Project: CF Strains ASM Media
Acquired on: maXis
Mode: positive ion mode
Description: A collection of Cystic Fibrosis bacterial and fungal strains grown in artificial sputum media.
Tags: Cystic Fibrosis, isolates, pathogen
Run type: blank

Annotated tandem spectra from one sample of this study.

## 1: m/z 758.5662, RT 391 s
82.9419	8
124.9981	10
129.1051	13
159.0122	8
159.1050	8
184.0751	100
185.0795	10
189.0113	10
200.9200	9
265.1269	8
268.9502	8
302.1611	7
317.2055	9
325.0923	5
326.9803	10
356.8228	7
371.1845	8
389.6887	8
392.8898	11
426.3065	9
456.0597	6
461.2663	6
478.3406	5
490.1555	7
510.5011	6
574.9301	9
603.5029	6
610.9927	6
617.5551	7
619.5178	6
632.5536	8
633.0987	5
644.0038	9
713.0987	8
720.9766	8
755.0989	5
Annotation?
The ion is C42H81NO8P+. Likely class: Glycerophospholipids. (p = 1.00).
Peak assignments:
- 461.2663 C23H42O7P+
- 510.5011 C36H64N+
- 617.5551 C40H73O4+

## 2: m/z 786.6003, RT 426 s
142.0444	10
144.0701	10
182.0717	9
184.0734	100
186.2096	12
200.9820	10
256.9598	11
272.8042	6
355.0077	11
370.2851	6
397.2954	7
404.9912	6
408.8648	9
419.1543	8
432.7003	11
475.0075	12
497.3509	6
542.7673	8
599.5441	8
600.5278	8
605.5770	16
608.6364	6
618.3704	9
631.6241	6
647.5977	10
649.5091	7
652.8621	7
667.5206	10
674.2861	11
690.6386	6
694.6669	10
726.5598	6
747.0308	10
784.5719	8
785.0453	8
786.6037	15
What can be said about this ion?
phosphatidylcholine; PC 36:2; C44H84NO8P; [M+H]+.
Peak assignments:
- 397.2954 C23H41O5+
- 608.6364 C40H82NO2+
- 647.5977 C42H79O4+
- 667.5206 C43H72O3P+
- 690.6386 C44H84NO4+
- 786.6037 precursor

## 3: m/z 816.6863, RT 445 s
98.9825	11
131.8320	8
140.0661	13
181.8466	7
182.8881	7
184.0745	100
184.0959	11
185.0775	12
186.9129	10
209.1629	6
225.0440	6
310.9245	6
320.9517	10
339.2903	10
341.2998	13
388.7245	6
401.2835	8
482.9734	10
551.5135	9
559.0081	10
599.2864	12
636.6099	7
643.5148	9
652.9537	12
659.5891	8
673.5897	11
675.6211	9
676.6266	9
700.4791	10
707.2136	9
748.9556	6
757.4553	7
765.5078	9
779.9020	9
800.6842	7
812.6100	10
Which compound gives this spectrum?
Lipid: PC O-39:1 (C47H94NO7P, [M+H]+). Only the total of carbons and double bonds is known.
Peak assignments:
- 184.0959 C9H14NO3+
- 339.2903 C21H39O3+
- 636.6099 C44H78NO+
- 673.5897 C40H82O5P+
- 676.6266 C43H82NO4+

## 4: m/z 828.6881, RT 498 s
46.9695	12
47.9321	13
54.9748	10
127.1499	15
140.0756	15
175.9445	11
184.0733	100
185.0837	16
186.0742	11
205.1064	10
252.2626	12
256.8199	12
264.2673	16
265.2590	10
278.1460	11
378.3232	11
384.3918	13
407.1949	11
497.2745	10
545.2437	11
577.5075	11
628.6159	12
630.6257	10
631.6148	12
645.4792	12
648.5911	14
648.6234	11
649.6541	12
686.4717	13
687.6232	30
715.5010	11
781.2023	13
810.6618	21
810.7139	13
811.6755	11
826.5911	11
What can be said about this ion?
Lipid: PC O-40:2 (C48H94NO7P, [M+H]+).
Peak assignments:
- 264.2673 C18H34N+
- 648.5911 C41H78NO4+
- 649.6541 C43H85O3+

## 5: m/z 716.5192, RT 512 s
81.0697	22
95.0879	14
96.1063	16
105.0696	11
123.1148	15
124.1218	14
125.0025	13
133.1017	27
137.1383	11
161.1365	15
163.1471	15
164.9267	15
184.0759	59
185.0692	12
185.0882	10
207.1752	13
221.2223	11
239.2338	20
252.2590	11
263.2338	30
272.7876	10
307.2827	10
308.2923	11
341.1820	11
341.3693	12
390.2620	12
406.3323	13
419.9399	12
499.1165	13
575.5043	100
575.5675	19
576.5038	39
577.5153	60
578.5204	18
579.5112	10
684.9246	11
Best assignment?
The ion is C39H75NO8P+. Likely class: Glycerophospholipids. (p = 0.92).
Peak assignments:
- 81.0697 C6H9+
- 105.0696 C8H9+
- 133.1017 C10H13+
- 163.1471 C12H19+
- 207.1752 C14H23O+
- 308.2923 C20H38NO+
- 390.2620 C23H36NO4+
- 406.3323 C25H44NO3+
- 575.5043 C37H67O4+
- 579.5112 C33H72O5P+

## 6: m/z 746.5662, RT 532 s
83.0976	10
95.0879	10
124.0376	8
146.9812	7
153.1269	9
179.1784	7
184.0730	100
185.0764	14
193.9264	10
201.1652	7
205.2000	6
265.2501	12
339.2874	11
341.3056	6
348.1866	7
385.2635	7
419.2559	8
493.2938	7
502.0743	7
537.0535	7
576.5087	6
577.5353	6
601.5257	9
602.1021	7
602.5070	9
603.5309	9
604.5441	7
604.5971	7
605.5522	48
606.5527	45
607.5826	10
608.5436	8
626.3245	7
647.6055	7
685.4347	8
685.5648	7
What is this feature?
The ion is C41H81NO8P+. Likely class: Glycerophospholipids. (p = 0.94).
Peak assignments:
- 153.1269 C10H17O+
- 179.1784 C13H23+
- 201.1652 C15H21+
- 339.2874 C21H39O3+
- 341.3056 C21H41O3+
- 419.2559 C21H40O6P+
- 493.2938 C24H46O8P+
- 576.5087 C33H71NO4P+
- 604.5441 C35H75NO4P+
- 605.5522 C39H73O4+

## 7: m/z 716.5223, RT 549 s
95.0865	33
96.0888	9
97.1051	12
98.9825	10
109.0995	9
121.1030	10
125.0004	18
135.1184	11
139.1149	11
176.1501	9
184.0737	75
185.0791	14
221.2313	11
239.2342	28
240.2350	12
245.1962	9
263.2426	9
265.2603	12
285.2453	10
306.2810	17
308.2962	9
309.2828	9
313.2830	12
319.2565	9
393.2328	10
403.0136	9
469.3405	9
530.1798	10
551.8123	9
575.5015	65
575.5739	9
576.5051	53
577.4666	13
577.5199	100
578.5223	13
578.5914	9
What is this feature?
The ion is C39H75NO8P+. Likely class: Glycerophospholipids. (p = 0.99).
Peak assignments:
- 95.0865 C7H11+
- 125.0004 C2H6O4P+
- 306.2810 C20H36NO+
- 308.2962 C20H38NO+
- 575.5015 C37H67O4+
- 577.5199 C37H69O4+

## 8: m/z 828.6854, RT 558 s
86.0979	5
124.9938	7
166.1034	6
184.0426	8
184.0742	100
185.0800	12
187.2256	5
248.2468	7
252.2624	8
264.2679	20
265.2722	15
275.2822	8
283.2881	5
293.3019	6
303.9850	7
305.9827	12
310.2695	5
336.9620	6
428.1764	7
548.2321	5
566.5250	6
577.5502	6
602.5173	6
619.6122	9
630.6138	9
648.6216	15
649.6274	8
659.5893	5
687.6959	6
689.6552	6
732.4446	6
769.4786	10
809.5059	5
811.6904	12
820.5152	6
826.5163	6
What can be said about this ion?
Lipid: PC O-40:2 (C48H94NO7P, [M+H]+). Sum composition; the individual chains are not resolved.
Peak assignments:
- 264.2679 C18H34N+
- 649.6274 C46H81O+
- 689.6552 C42H90O4P+

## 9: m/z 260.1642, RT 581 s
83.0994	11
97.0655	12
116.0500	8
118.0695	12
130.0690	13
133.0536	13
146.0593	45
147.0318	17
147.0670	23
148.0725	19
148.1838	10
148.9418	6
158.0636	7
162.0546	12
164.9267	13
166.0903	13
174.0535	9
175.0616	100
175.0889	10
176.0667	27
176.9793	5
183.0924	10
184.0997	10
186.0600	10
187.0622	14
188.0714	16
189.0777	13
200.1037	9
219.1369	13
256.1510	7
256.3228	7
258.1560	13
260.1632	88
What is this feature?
Likely formula C16H21NO2 ([M+H]+, ion C16H22NO2+). (p = 0.98).
Peak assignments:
- 97.0655 C6H9O+
- 116.0500 C8H6N+
- 146.0593 C9H8NO+
- 162.0546 C9H8NO2+
- 174.0535 C10H8NO2+
- 188.0714 C11H10NO2+
- 219.1369 C14H19O2+
Structure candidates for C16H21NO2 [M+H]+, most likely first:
- 2-heptyl-3-hydroxy-4(1H)-Quinolone, CCCCCCCc1nc2ccccc2c(O)c1O 0.21
- something else 0.79

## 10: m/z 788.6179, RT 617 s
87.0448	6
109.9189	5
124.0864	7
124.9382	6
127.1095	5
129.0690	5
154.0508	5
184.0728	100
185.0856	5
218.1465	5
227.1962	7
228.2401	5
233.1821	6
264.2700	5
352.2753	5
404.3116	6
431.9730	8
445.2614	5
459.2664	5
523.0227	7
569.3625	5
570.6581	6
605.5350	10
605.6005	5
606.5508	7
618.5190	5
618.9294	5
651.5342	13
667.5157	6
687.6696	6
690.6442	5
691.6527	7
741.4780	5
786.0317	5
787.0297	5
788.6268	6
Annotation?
PC 36:1, C44H86NO8P, [M+H]+; phosphatidylcholine by its class-specific fragments. Sum composition; the individual chains are not resolved.
Peak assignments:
- 87.0448 C4H7O2+
- 129.0690 C10H9+
- 154.0508 C7H8NO3+
- 264.2700 C18H34N+
- 618.5190 C35H73NO5P+
- 690.6442 C44H84NO4+

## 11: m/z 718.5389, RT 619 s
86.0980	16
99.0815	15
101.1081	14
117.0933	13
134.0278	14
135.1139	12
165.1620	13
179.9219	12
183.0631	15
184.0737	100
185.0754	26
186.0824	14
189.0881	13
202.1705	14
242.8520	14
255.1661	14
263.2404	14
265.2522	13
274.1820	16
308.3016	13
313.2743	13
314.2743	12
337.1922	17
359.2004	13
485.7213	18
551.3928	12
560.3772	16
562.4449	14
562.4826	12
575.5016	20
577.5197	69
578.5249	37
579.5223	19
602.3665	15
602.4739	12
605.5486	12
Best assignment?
The ion is C39H77NO8P+. Likely class: Glycerophospholipids. (p = 0.99).
Peak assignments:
- 99.0815 C6H11O+
- 265.2522 C18H33O+
- 274.1820 C17H24NO2+
- 313.2743 C19H37O3+
- 337.1922 C19H30O3P+
- 562.4826 C35H64NO4+
- 575.5016 C37H67O4+
- 577.5197 C37H69O4+
- 578.5249 C33H73NO4P+

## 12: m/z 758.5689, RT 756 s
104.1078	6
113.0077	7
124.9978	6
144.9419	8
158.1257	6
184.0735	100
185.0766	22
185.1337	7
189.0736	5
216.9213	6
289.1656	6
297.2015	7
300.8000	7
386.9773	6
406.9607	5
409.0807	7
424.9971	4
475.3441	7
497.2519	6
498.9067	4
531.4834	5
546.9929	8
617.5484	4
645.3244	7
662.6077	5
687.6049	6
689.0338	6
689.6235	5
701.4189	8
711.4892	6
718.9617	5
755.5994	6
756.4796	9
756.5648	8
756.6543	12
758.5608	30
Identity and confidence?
Fragments are those of a phosphatidylcholine. Mass fits PC 34:2, C42H80NO8P, as [M+H]+. Only the total of carbons and double bonds is known.
Peak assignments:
- 104.1078 C5H14NO+
- 185.1337 C14H17+
- 617.5484 C40H73O4+
- 662.6077 C42H80NO4+
- 758.5608 precursor

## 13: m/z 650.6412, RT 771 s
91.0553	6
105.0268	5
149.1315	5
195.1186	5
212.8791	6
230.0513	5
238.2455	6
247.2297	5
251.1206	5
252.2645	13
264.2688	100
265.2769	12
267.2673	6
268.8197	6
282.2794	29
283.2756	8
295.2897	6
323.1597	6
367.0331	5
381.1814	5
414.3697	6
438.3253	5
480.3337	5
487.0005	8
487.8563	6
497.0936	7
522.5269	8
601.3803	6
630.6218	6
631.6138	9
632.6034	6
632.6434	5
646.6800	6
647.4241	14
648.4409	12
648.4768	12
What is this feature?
Level 3: Cer 18:1;O2/24:0 | C42H83NO3 | [M+H]+.
Peak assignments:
- 91.0553 C7H7+
- 149.1315 C11H17+
- 264.2688 C18H34N+
- 267.2673 C18H35O+
- 282.2794 C18H36NO+
- 522.5269 C34H68NO2+

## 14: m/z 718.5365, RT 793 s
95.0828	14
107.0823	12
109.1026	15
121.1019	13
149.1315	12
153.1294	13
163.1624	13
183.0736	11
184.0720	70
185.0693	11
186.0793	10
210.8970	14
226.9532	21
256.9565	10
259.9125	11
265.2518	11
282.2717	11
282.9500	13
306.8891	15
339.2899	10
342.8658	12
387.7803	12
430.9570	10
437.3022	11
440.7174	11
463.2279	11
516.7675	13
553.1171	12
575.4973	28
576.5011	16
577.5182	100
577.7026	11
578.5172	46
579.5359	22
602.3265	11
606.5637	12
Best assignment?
The ion is C39H77NO8P+. Likely class: Glycerophospholipids. (p = 0.98).
Peak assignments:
- 121.1019 C9H13+
- 149.1315 C11H17+
- 265.2518 C18H33O+
- 339.2899 C21H39O3+
- 437.3022 C22H46O6P+
- 576.5011 C36H66NO4+
- 577.5182 C37H69O4+
- 578.5172 C36H68NO4+
- 579.5359 C37H71O4+

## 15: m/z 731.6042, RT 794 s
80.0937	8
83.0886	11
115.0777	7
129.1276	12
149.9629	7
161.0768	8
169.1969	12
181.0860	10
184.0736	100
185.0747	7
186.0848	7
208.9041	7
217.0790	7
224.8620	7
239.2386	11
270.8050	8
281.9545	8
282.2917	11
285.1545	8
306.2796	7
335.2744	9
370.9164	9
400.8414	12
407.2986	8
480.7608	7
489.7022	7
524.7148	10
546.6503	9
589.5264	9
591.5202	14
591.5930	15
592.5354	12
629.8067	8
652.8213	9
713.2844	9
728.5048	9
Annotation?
Lipid: SM 36:1;O2 (C41H83N2O6P, [M+H]+). Only the total of carbons and double bonds is known.
Peak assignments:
- 129.1276 C8H17O+
- 181.0860 C10H13O3+
- 239.2386 C16H31O+
- 306.2796 C20H36NO+
- 335.2744 C25H35+
- 591.5202 C33H72N2O4P+
